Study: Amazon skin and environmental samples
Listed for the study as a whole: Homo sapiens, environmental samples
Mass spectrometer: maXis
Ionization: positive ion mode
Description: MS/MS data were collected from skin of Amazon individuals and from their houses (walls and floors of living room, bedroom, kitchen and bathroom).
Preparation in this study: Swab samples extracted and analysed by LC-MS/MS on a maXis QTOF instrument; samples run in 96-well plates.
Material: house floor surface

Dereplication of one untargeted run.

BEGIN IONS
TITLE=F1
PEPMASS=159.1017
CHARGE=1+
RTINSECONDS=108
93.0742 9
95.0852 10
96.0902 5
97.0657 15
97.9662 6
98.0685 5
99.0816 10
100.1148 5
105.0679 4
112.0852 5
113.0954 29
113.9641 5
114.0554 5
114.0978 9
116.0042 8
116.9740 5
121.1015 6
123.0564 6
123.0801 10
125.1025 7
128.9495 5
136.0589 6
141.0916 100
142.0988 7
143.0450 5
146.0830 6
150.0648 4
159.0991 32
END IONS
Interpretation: Ion formula C8H15O3+; adduct and structure open. Estimated probability 1.00.
Peaks: 141.0916 C8H13O2+ (H2O lost); 123.0801 C8H11O+ (2 H2O lost); 113.0954 C7H13O+ (CH2O2 lost); 97.0657 C6H9O+ (C2H6O2 lost); 95.0852 C7H11+ (CH2O2 + H2O lost)

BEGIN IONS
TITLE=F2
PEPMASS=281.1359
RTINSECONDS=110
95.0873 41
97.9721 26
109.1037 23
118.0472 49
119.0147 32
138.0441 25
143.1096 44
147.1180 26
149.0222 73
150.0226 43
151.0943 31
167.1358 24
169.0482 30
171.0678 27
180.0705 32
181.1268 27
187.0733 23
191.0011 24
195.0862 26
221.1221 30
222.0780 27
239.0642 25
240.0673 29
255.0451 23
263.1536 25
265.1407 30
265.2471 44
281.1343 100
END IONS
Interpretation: Unassigned.

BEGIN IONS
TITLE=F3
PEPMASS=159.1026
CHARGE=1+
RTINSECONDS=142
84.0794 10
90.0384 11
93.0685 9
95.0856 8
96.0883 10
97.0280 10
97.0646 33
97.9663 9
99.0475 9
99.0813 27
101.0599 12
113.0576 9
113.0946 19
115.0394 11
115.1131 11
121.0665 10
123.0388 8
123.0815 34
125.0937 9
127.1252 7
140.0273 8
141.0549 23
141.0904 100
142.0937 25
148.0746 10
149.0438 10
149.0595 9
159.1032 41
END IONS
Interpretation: Ion formula C8H15O3+; adduct and structure open. Estimated probability 0.93.
Peaks: 159.1032 C8H15O3+ (precursor); 141.0904 C8H13O2+ (H2O lost); 123.0815 C8H11O+ (2 H2O lost); 115.0394 C5H7O3+ (C3H8 lost); 101.0599 C5H9O2+ (C3H6O lost); 99.0813 C6H11O+ (C2H4O2 lost); 97.0646 C6H9O+ (C2H6O2 lost); 97.0280 C5H5O2+ (C3H10O lost); 95.0856 C7H11+ (CH2O2 + H2O lost)

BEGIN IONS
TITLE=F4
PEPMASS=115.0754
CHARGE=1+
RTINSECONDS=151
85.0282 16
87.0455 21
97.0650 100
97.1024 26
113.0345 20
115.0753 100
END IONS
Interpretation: Ion formula C6H11O2+; adduct and structure open. May be an in-source fragment. Estimated probability 1.00.
Peaks: 115.0753 C6H11O2+ (precursor); 97.0650 C6H9O+ (H2O lost); 85.0282 C4H5O2+ (C2H6 lost)

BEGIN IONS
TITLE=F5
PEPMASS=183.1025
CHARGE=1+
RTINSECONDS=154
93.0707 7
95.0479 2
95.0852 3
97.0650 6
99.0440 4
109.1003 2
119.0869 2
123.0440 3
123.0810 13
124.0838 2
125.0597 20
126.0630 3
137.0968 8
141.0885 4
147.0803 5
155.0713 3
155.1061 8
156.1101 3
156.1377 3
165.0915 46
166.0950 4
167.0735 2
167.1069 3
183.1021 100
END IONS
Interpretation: Ion formula C10H15O3+; adduct and structure open. Estimated probability 1.00.
Peaks: 183.1021 C10H15O3+ (precursor); 165.0915 C10H13O2+ (H2O lost); 155.1061 C9H15O2+ (CO lost); 155.0713 C8H11O3+ (C2H4 lost); 147.0803 C10H11O+ (2 H2O lost); 137.0968 C9H13O+ (CH2O2 lost); 125.0597 C7H9O2+ (C3H6O lost); 123.0810 C8H11O+ (C2H4O2 lost); 123.0440 C7H7O2+ (C3H8O lost); 109.1003 C8H13+ (C2H2O3 lost); 99.0440 C5H7O2+ (C5H8O lost); 97.0650 C6H9O+ (C4H6O2 lost); 95.0852 C7H11+ (C3H4O3 lost); 93.0707 C7H9+ (C3H6O3 lost)

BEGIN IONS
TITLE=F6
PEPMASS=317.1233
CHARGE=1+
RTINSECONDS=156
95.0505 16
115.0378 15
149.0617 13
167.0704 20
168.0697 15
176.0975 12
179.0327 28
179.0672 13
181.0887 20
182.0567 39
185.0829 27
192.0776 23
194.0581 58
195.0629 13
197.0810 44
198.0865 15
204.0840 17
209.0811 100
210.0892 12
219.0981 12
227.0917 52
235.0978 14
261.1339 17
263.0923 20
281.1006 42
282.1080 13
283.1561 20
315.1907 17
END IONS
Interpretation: C14H21O8+; most likely C14H20O8 as [M+H]+. No structure assigned. Estimated probability 0.92.
Peaks: 282.1080 C14H18O6+•; 281.1006 C14H17O6+ (2 H2O lost); 263.0923 C14H15O5+ (3 H2O lost); 261.1339 C12H21O6+ (C2O2 lost); 235.0978 C13H15O4+ (CH6O4 lost); 227.0917 C11H15O5+ (C3H6O3 lost); 210.0892 C11H14O4+•; 209.0811 C11H13O4+; 197.0810 C10H13O4+; 194.0581 C10H10O4+•; 192.0776 C11H12O3+•; 182.0567 C9H10O4+•; 167.0704 C9H11O3+

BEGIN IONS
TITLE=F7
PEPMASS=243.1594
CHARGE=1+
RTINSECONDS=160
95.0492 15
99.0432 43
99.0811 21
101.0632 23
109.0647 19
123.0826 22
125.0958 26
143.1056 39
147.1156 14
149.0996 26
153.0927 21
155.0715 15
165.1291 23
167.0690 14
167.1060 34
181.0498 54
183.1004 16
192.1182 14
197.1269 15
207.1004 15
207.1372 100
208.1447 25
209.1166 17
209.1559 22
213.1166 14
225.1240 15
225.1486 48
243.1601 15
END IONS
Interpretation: C13H23O4+; most likely C13H22O4 as [M+H]+. No structure assigned. Estimated probability 0.93.
Peaks: 243.1601 C13H23O4+ (precursor); 225.1486 C13H21O3+ (H2O lost); 209.1166 C12H17O3+ (CH6O lost); 208.1447 C13H20O2+•; 207.1372 C13H19O2+ (2 H2O lost); 167.1060 C10H15O2+ (C3H8O2 lost); 143.1056 C8H15O2+; 125.0958 C8H13O+; 109.0647 C7H9O+; 99.0811 C6H11O+; 99.0432 C5H7O2+; 95.0492 C6H7O+

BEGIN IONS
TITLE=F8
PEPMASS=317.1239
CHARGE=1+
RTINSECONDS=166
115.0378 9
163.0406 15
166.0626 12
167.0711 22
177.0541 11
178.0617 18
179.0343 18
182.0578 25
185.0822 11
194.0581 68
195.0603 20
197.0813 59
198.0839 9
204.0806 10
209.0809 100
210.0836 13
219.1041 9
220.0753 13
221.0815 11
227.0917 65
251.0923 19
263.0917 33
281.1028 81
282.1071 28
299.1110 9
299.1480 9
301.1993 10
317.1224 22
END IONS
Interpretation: C14H21O8+; most likely C14H20O8 as [M+H]+. No structure assigned. Estimated probability 0.97.
Peaks: 317.1224 C14H21O8+ (precursor); 299.1110 C14H19O7+ (H2O lost); 281.1028 C14H17O6+ (2 H2O lost); 263.0917 C14H15O5+ (3 H2O lost); 251.0923 C13H15O5+ (CH6O3 lost); 227.0917 C11H15O5+ (C3H6O3 lost); 221.0815 C12H13O4+ (C2H8O4 lost); 209.0809 C11H13O4+; 197.0813 C10H13O4+; 194.0581 C10H10O4+•; 182.0578 C9H10O4+•; 178.0617 C10H10O3+•; 167.0711 C9H11O3+; 166.0626 C9H10O3+•

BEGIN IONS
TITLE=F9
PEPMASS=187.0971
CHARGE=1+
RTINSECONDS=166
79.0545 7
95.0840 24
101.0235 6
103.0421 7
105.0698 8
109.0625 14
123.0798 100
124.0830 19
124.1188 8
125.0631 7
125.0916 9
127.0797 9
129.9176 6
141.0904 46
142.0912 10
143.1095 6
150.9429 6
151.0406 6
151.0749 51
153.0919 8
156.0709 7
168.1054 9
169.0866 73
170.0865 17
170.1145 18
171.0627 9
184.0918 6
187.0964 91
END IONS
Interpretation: C9H15O4+; most likely C9H14O4 as [M+H]+. No structure assigned. Estimated probability 0.91.
Peaks: 187.0964 C9H15O4+ (precursor); 169.0866 C9H13O3+ (H2O lost); 151.0749 C9H11O2+ (2 H2O lost); 141.0904 C8H13O2+ (CH2O2 lost); 123.0798 C8H11O+ (CH2O2 + H2O lost); 105.0698 C8H9+ (CH6O4 lost); 101.0235 C4H5O3+ (C5H10O lost); 79.0545 C6H7+

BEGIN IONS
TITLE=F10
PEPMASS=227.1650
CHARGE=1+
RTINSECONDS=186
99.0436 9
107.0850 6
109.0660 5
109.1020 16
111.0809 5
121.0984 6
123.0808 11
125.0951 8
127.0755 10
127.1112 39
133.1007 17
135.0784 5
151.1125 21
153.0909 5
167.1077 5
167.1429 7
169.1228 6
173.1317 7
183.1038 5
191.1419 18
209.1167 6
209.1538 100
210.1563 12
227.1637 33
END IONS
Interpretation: Ion formula C13H23O3+; adduct and structure open. Estimated probability 1.00.
Peaks: 227.1637 C13H23O3+ (precursor); 209.1538 C13H21O2+ (H2O lost); 191.1419 C13H19O+ (2 H2O lost); 173.1317 C13H17+ (3 H2O lost); 169.1228 C10H17O2+ (C3H6O lost); 167.1429 C11H19O+ (C2H4O2 lost); 167.1077 C10H15O2+ (C3H8O lost); 153.0909 C9H13O2+ (C4H10O lost); 151.1125 C10H15O+ (C3H8O2 lost); 133.1007 C10H13+ (C3H10O3 lost); 127.1112 C8H15O+; 127.0755 C7H11O2+; 125.0951 C8H13O+; 123.0808 C8H11O+; 111.0809 C7H11O+; 109.1020 C8H13+; 107.0850 C8H11+; 99.0436 C5H7O2+

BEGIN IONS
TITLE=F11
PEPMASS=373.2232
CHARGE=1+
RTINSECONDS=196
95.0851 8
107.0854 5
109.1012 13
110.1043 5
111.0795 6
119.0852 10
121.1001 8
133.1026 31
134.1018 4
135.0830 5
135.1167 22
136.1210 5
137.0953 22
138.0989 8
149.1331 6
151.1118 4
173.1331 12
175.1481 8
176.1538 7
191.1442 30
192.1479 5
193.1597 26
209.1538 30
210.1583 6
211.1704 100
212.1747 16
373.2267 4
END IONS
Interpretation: C19H33O7+; most likely C19H32O7 as [M+H]+. No structure assigned. Estimated probability 0.98.
Peaks: 211.1704 C13H23O2+; 209.1538 C13H21O2+; 193.1597 C13H21O+; 191.1442 C13H19O+; 175.1481 C13H19+; 173.1331 C13H17+; 151.1118 C10H15O+; 149.1331 C11H17+; 137.0953 C9H13O+; 135.1167 C10H15+; 121.1001 C9H13+; 119.0852 C9H11+; 111.0795 C7H11O+; 109.1012 C8H13+; 107.0854 C8H11+; 95.0851 C7H11+

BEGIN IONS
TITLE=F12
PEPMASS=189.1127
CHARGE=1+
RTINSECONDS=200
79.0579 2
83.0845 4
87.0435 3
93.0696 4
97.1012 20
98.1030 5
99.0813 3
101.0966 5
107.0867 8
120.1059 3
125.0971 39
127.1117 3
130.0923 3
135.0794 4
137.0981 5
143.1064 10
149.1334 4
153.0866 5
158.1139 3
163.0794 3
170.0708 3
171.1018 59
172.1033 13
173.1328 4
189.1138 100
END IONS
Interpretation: Level 3: C9H16O4 | [M+H]+ | Azelaic acid or isomer | O=C(O)CCCCCCCC(=O)O. Compound class: Lipids and lipid-like molecules / Fatty Acyls.
Peaks: 189.1138 C9H17O4+ (precursor); 171.1018 C9H15O3+ (H2O lost); 143.1064 C8H15O2+ (CH2O2 lost); 135.0794 C9H11O+ (3 H2O lost); 125.0971 C8H13O+ (CH2O2 + H2O lost); 101.0966 C6H13O+ (C3H4O3 lost); 97.1012 C7H13+ (C2H4O4 lost); 93.0696 C7H9+ (C2H8O4 lost); 83.0845 C6H11+
